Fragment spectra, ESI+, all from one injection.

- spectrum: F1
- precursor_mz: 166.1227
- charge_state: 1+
67.0547(13)[C5H7+ loss of C5H9NO] 82.0657(27)[C5H8N+ loss of C5H8O] 85.0653(15)[C5H9O+ loss of C5H7N] 96.0812(8)[C6H10N+ loss of C4H6O] 108.0445(12)[C6H6NO+ loss of C4H10] 110.0605(10)[C6H8NO+ loss of C4H8]
116.9657(5) 120.0808(34)[C8H10N+ loss of C2H6O] 124.0759(100)[C7H10NO+ loss of C3H6] 137.9870(5) 138.0916(30)[C8H12NO+ loss of C2H4] 142.9669(8)
142.9787(5) 148.0757(17) 148.1120(27)[C10H14N+ loss of H2O] 166.1224(42)[precursor]
$$$$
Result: Composition C10H16NO+; not identified further. Retention 2.0 min.

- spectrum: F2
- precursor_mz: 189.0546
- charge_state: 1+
105.0702(62)[C8H9+ loss of C3O3] 133.0649(100)[C9H9O+ loss of C2O2] 161.0598(22)[C10H9O2+ loss of CO] 168.0556(7) 189.0540(5)[precursor]
$$$$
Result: Composition C11H9O3+; not identified further. Retention 2.0 min.

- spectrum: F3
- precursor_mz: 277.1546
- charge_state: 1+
86.0969(52)[C5H12N+ loss of C10H9NO3] 107.0494(31)[C7H7O+ loss of C8H14N2O2] 114.0914(8)[C6H12NO+ loss of C9H9NO2] 136.0757(100)[C8H10NO+ loss of C7H11NO2] 171.1129(12)[C8H15N2O2+ loss of C7H6O] 204.1383(31)[C13H18NO+ loss of C2H3NO2]
220.9955(5) 232.1331(5)[C14H18NO2+ loss of CH3NO] 249.1598(16)[C14H21N2O2+ loss of CO] 277.1540(11)[precursor]
$$$$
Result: C15H20N2O3, seen as [M+H]+. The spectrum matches Cyclo(Tyr-Leu), CC(C)CC1NC(=O)C(Cc2ccc(O)cc2)NC1=O (MSI level 2). Stereochemistry is not determined. Retention 2.1 min.

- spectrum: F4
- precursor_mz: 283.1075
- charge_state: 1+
73.0472(2) 91.0576(3) 137.0598(2)[C8H9O2+ loss of C8H6N2O] 167.0610(2)[C11H7N2+ loss of C5H8O3] 169.0758(3)[C11H9N2+ loss of C5H6O3] 185.0709(25)[C11H9N2O+ loss of C5H6O2]
207.0926(2)[C14H11N2+ loss of C2H4O3] 211.0638(2) 211.0865(38)[C13H11N2O+ loss of C3H4O2] 213.0659(7)[C12H9N2O2+ loss of C4H6O] 219.0914(3)[C15H11N2+ loss of CH2O2 + H2O] 222.0790(4)[C14H10N2O+•]
223.0863(3)[C14H11N2O+ loss of C2H4O2] 224.2610(2) 235.0861(10)[C15H11N2O+ loss of CH4O2] 236.0940(3) 237.1009(2) 239.0814(25)[C14H11N2O2+ loss of C2H4O]
247.0865(20)[C16H11N2O+ loss of 2 H2O] 265.0974(8)[C16H13N2O2+ loss of H2O] 268.9737(10) 283.1075(100)[precursor]
$$$$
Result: Composition C16H15N2O3+; not identified further. Retention 2.1 min.

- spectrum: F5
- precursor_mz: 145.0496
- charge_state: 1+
53.0392(8)[C4H5+ loss of C2H4O4] 57.0342(10)[C3H5O+ loss of C3H4O3] 59.9412(7) 71.0498(39)[C4H7O+ loss of C2H2O3] 81.0340(10)[C5H5O+ loss of CH2O2 + H2O] 99.0445(100)[C5H7O2+ loss of CH2O2]
100.1124(13) 121.9665(10) 122.0194(16) 127.0391(18)[C6H7O3+ loss of H2O] 145.0498(11)[precursor]
$$$$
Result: Composition C6H9O4+; not identified further. May be an in-source fragment. Retention 2.0 min.

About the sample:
Organisms in the study include: Botrytis cinerea, Bacillus subtilis
Instrument: Q Exactive HF
Sample: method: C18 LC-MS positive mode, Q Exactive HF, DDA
Data set: Botrytis-Bacillus - Interaction
Tags: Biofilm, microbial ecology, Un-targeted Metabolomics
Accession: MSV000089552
